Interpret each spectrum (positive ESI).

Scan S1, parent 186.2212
strong (>30%): 186.2203 [precursor] 130.1591 [C8H20N+ (loss of C4H8)]
medium (5-30%): 74.0965 [C4H12N+] 57.0698 [C4H9+] 41.0388 [C3H5+] 128.1447
weak (<5%): 113.9669 169.0395 140.1395 41.0622
-> Ion formula C12H28N+; adduct and structure open. Class: Organonitrogen compounds. Confidence 1.00.

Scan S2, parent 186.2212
strong (>30%): 186.2210 [precursor] 130.1590 [C8H20N+ (loss of C4H8)]
medium (5-30%): 57.0703 [C4H9+] 41.0389 [C3H5+] 74.0970 [C4H12N+] 101.9376
weak (<5%): 130.0292 97.0199 82.9442 87.9440 156.8891 129.8302 169.0600 124.8980 82.0645
-> Ion formula C12H28N+; adduct and structure open. Class: Organonitrogen compounds. Confidence 1.00.

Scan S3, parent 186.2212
strong (>30%): 186.2215 [precursor] 130.1591 [C8H20N+ (loss of C4H8)] 57.0699 [C4H9+]
medium (5-30%): 74.0967 [C4H12N+] 128.1433 [C8H18N+ (loss of C4H10)] 41.0387 [C3H5+] 72.9373
weak (<5%): 113.9659 140.1405 140.9110 169.0650 86.0952 55.9345 126.0870 57.9364 85.0478 93.0545
-> Ion formula C12H28N+; adduct and structure open. Class: Organonitrogen compounds. Confidence 1.00.

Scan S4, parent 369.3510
strong (>30%): 135.1165 [C10H15+] 369.3509 [precursor] 83.0845 [C6H11+] 161.1328 [C12H17+] 95.0839 257.2279 71.0861 [C5H11+] 287.2701 217.1948 [C16H25+] 137.1316 [C10H17+] 107.0835
medium (5-30%): 109.1004 [C8H13+] 189.1627 [C14H21+] 193.1957 [C14H25+] 273.2565 [C20H33+ (loss of C7H12)] 51.9387 123.1167 [C9H15+] 163.1492 67.0548 [C5H7+] 121.1013 [C9H13+] 136.1175 57.0693 [C4H9+] 81.0685 215.1750 219.2072 151.1498 189.1345 111.1139 207.2053 147.1136 313.8153 247.2346 72.9331
weak (<5%): 107.1042 329.2639 176.1526
-> Ion formula C27H45+; adduct and structure open. Class: Steroids and steroid derivatives. Confidence 0.96.

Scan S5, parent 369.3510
strong (>30%): 369.3517 [precursor] 109.1004 [C8H13+] 69.0699 [C5H9+] 163.1443 243.2116 [C18H27+] 135.1155 [C10H15+] 147.1156 [C11H15+] 215.1756 95.0845 [C7H11+] 175.1497 133.1006 [C10H13+] 273.2548 189.1635 [C14H21+] 107.0834 119.0828 152.1523 83.0850 [C6H11+] 71.0838 67.0539 [C5H7+] 123.1136 159.1173 [C12H15+]
medium (5-30%): 137.1308 161.1316 [C12H17+] 197.0772 149.1301 193.1949 [C14H25+] 203.1743 173.1313 [C13H17+] 105.0678 288.2715 313.2870 [C23H37+ (loss of C4H8)] 125.1294 96.9365 177.1635 [C13H21+] 257.2184 254.8321
-> Ion formula C27H45+; adduct and structure open. Confidence 0.98.

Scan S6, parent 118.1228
strong (>30%): 58.0655 [C3H8N+ (loss of C3H8O)] 59.0731 44.0501 [C2H6N+ (loss of C4H10O)] 72.0810 [C4H10N+ (loss of C2H6O)] 100.1124 [C6H14N+ (loss of H2O)] 45.0342 [C2H5O+ (loss of C4H11N)]
medium (5-30%): 72.9371 118.1219 [precursor] 46.0653 [C2H8N+ (loss of C4H8O)] 74.0965 [C4H12N+ (loss of C2H4O)] 85.9415
weak (<5%): 60.9870 67.9349 73.9365 62.9818 89.9375 70.0657 [C4H8N+ (loss of C2H8O)] 44.9914 68.9400 90.9036 46.9867 91.0530 71.9304
-> Tentative: N,N-Diethylethanolamine (C6H15NO, [M+H]+), CCN(CC)CCO, or a close isomer. Compound class: Organonitrogen compounds.

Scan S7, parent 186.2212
strong (>30%): 186.2208 [precursor] 57.0704 [C4H9+] 130.1582 [C8H20N+ (loss of C4H8)]
medium (5-30%): 74.0967 [C4H12N+] 128.1423 [C8H18N+ (loss of C4H10)] 113.9610 72.9361 108.9623
weak (<5%): 67.0553 85.9456 41.0381 [C3H5+] 123.9507 86.0957 131.0945 168.1399
-> Ion formula C12H28N+; adduct and structure open. Class: Organonitrogen compounds. Confidence 1.00.

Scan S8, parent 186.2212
strong (>30%): 186.2213 [precursor] 130.1580 [C8H20N+ (loss of C4H8)] 74.0963 [C4H12N+] 57.0697 [C4H9+]
medium (5-30%): 140.9106 112.9522 141.9937 41.0381 [C3H5+]
weak (<5%): 86.0941 71.0860 [C5H11+] 84.9587 128.1428 [C8H18N+ (loss of C4H10)] 84.9381 96.0813 129.1231 116.9602 140.9478
-> Ion formula C12H28N+; adduct and structure open. Class: Organonitrogen compounds. Confidence 1.00.

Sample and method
Organism or sample type: Homo sapiens
Mass spectrometer: 6545 Q-TOF LC/MS
Study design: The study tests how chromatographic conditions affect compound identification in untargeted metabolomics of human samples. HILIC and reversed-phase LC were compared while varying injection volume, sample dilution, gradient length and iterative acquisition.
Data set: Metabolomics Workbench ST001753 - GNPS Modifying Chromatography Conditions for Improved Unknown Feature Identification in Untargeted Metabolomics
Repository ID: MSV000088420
